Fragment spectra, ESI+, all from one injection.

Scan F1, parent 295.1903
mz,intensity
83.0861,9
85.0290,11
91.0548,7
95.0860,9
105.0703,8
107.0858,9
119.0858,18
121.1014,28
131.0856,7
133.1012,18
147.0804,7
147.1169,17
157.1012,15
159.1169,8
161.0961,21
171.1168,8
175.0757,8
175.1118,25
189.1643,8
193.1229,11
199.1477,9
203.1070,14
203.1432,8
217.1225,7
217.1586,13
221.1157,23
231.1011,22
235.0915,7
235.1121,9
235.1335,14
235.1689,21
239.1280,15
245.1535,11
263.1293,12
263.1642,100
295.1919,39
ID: Ion formula C17H27O4+; adduct and structure open. Estimated probability 1.00. tR 9.8 min.

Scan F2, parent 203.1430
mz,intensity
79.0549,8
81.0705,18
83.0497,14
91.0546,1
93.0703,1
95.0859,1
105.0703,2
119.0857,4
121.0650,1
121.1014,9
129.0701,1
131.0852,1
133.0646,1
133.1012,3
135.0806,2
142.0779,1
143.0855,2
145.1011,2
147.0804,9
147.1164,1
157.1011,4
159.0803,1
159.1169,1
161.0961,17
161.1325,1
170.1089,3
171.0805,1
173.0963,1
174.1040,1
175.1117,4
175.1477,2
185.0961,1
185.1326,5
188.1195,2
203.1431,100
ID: Ion formula C14H19O+; adduct and structure open. Estimated probability 1.00. tR 9.9 min.

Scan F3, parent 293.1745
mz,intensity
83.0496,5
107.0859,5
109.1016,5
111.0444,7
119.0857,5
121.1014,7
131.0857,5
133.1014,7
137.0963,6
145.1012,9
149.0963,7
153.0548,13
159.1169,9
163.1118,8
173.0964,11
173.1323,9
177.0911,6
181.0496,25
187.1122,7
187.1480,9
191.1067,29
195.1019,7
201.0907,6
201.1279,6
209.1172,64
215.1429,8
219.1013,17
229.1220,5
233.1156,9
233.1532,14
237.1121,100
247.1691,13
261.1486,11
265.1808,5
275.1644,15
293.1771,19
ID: Fragment formulas: 237.1121 C13H17O4+, 209.1172 C12H17O3+, 191.1067 C12H15O2+, 181.0496 C9H9O4+. Ion C17H25O4+, likely [M+H]+ of C17H24O4; structure open. Estimated probability 0.78. tR 9.9 min.

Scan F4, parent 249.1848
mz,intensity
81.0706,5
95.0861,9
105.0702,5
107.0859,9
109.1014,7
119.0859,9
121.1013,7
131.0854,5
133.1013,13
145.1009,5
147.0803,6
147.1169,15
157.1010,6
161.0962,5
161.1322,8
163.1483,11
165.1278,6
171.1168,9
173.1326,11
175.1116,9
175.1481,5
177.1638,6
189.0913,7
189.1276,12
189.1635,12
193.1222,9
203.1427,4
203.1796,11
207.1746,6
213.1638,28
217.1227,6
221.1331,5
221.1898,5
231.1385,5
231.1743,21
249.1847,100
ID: Ion formula C16H25O2+; adduct and structure open. Estimated probability 1.00. tR 9.9 min.

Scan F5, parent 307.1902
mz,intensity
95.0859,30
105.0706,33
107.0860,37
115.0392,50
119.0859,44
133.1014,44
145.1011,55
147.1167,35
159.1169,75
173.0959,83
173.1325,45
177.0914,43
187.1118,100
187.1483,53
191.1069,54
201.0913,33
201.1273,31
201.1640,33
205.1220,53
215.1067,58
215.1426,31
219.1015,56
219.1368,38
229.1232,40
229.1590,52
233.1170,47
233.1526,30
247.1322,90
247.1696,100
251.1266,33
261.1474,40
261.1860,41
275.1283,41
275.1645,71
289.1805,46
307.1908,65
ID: Peaks explained: 247.1696 C16H23O2+, 187.1118 C13H15O+. Ion formula C18H27O4+; adduct and structure open. Estimated probability 1.00. tR 9.9 min.

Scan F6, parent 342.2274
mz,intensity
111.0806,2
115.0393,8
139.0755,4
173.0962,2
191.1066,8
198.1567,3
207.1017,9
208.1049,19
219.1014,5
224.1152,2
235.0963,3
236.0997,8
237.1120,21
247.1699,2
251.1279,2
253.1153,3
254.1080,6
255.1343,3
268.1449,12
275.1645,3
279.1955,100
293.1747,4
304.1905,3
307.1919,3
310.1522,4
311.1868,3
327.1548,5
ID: Fragments: 279.1955 C17H27O3+, 115.0393 C5H7O3+. Ion C18H32NO5+, likely [M+NH4]+ of C18H28O5; structure open. Estimated probability 0.95. tR 9.9 min.

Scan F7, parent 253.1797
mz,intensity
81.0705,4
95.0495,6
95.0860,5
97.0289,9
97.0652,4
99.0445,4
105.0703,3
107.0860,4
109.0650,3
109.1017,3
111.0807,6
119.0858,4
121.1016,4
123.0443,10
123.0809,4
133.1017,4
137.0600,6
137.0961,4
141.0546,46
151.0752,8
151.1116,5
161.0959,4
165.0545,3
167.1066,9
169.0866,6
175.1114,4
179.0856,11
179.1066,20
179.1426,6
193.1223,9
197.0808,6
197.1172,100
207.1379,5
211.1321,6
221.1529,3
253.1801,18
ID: Ion C15H25O3+, likely [M+H]+ of C15H24O3; structure open. Estimated probability 0.94. tR 9.9 min.

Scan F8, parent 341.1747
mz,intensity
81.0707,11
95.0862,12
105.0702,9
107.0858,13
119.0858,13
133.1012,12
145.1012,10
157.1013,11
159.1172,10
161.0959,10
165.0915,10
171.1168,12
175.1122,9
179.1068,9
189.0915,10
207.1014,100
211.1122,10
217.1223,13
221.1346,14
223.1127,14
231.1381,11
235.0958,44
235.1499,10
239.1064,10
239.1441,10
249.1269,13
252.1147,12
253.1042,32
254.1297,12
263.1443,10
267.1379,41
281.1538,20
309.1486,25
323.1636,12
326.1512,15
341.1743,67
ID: Ion formula C21H25O4+; adduct and structure open. Estimated probability 0.98. tR 9.9 min.

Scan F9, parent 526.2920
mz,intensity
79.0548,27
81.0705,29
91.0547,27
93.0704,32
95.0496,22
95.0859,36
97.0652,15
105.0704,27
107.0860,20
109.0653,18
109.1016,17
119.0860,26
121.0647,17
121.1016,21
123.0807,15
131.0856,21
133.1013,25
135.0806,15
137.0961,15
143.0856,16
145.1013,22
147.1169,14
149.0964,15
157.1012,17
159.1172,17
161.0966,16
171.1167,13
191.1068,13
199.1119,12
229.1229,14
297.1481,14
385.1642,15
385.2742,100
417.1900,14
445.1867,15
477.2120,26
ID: Peaks explained: 385.2742 C25H37O3+, 95.0859 C7H11+. Level 3: LPE 22:6 | C27H44NO7P | [M+H]+. tR 9.9 min.

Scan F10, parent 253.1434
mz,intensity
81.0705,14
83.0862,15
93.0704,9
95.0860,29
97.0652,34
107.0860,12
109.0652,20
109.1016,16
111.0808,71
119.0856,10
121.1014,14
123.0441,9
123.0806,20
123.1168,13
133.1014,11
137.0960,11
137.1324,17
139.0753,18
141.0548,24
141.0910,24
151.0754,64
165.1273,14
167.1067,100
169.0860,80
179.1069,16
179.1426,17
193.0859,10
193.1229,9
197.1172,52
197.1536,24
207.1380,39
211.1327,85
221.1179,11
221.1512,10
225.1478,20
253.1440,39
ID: Fragments: 211.1327 C12H19O3+, 169.0860 C9H13O3+, 167.1067 C10H15O2+. Ion formula C14H21O4+; adduct and structure open. Estimated probability 1.00. tR 9.9 min.

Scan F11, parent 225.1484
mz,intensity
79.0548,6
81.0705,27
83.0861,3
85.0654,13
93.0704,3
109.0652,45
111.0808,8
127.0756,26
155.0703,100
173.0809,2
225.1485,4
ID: Ion formula C13H21O3+; adduct and structure open. Estimated probability 0.99. tR 10.0 min.

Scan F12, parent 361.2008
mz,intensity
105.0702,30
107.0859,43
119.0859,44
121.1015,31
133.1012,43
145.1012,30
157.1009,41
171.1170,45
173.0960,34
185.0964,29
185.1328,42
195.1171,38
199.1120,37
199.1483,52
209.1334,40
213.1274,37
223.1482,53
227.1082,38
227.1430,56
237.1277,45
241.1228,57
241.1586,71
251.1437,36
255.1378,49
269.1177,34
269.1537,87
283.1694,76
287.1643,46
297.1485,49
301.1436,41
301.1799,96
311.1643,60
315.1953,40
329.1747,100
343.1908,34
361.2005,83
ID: Fragment formulas: 329.1747 C20H25O4+, 301.1799 C19H25O3+, 269.1537 C18H21O2+. Ion formula C21H29O5+; adduct and structure open. Estimated probability 1.00. tR 10.0 min.

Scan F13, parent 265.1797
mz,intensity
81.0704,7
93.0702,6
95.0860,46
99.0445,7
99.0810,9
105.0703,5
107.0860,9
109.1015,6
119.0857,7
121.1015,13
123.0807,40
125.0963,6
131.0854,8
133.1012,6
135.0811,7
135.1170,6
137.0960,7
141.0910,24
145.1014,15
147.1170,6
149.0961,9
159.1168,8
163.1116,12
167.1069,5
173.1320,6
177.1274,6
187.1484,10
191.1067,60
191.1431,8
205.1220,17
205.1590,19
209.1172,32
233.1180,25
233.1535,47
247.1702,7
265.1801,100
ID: Ion formula C16H25O3+; adduct and structure open. Estimated probability 1.00. tR 10.0 min.

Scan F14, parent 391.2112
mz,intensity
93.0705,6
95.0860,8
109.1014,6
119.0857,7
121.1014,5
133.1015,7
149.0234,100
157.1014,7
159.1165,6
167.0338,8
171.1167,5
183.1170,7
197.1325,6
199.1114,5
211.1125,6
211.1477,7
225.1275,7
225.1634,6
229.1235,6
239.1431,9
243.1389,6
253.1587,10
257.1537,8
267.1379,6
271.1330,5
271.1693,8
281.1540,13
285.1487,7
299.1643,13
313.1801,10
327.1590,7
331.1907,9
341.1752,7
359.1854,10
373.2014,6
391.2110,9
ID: Ion formula C22H31O6+; adduct and structure open. Estimated probability 1.00. tR 10.0 min.

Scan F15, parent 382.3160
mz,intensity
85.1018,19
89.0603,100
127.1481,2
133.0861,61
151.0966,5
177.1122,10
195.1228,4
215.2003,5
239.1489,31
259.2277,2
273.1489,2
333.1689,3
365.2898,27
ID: Fragments: 365.2898 C19H41O6+, 239.1489 C10H23O6+, 177.1122 C8H17O4+, 133.0861 C6H13O3+, 89.0603 C4H9O2+, 85.1018 C6H13+. Ion C19H44NO6+, likely [M+NH4]+ of C19H40O6; structure open. Class: Organooxygen compounds. Estimated probability 1.00. tR 10.0 min.
Possible structures for C19H40O6 [M+NH4]+ (probability): 3,6,9,12,15-Pentaoxatetracosan-1-ol, CCCCCCCCCOCCOCCOCCOCCOCCO: 0.30 | CC(C)CCCCCCOCCOCCOCCOCCOCCO: 0.05 | CCCCCC(C)CCOCCOCCOCCOCCOCCO: 0.03 | something else: 0.62

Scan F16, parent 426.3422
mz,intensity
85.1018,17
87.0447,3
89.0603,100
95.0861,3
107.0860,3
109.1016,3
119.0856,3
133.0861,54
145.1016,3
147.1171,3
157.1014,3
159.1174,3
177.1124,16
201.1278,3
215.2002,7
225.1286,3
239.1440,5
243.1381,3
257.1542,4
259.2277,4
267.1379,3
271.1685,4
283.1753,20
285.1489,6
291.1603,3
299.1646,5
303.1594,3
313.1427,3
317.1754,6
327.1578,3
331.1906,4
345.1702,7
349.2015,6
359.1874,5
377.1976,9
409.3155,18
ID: Fragments: 283.1753 C12H27O7+, 215.2002 C13H27O2+, 177.1124 C8H17O4+, 133.0861 C6H13O3+, 89.0603 C4H9O2+, 85.1018 C6H13+. Ion C21H48NO7+, likely [M+NH4]+ of C21H44O7; structure open. Class: Organooxygen compounds. Estimated probability 0.99. tR 10.0 min.
Possible structures for C21H44O7 [M+NH4]+ (probability): CCCCCCCCCOCCOCCOCCOCCOCCOCCO: 0.27 | something else: 0.73

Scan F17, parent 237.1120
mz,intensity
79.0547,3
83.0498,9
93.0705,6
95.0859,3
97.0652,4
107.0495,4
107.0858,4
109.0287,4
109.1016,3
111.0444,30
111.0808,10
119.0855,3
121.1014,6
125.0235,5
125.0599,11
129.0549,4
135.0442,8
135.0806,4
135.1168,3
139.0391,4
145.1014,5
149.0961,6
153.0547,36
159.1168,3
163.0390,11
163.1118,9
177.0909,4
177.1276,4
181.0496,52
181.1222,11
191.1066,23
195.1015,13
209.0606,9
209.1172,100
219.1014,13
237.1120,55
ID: Fragment formulas: 209.1172 C12H17O3+, 181.0496 C9H9O4+. Ion formula C13H17O4+; adduct and structure open. Estimated probability 0.99. tR 10.0 min.

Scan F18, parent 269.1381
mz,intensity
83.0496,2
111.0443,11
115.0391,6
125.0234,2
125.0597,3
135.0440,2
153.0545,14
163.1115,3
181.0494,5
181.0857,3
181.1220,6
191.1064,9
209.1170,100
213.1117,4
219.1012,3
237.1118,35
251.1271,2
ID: Assigned ions: 209.1170 C12H17O3+, 153.0545 C8H9O3+, 111.0443 C6H7O2+. Ion C14H21O5+, likely [M+H]+ of C14H20O5; structure open. Estimated probability 0.99. tR 10.1 min.
Possible structures for C14H20O5 [M+H]+ (probability): methyl 5-(4,4-dimethyl-2,6-dioxocyclohexyl)-5-oxopentanoate, COC(=O)CCCC(=O)C1C(=O)CC(C)(C)CC1=O: 0.18 | COC(=O)CC1CCOC(=O)C12CC(C)(C)CC2=O: 0.12 | COC(=O)CCC(O)=C1C(=O)CC(C)(C)C(C)C1=O (in silico): 0.04 | something else: 0.66

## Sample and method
Source given for the study: environmental samples
Instrument: Q Exactive
Preparation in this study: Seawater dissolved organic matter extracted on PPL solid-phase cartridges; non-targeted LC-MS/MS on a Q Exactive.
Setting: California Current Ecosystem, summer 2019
Extract: PPL solid-phase extraction
Material: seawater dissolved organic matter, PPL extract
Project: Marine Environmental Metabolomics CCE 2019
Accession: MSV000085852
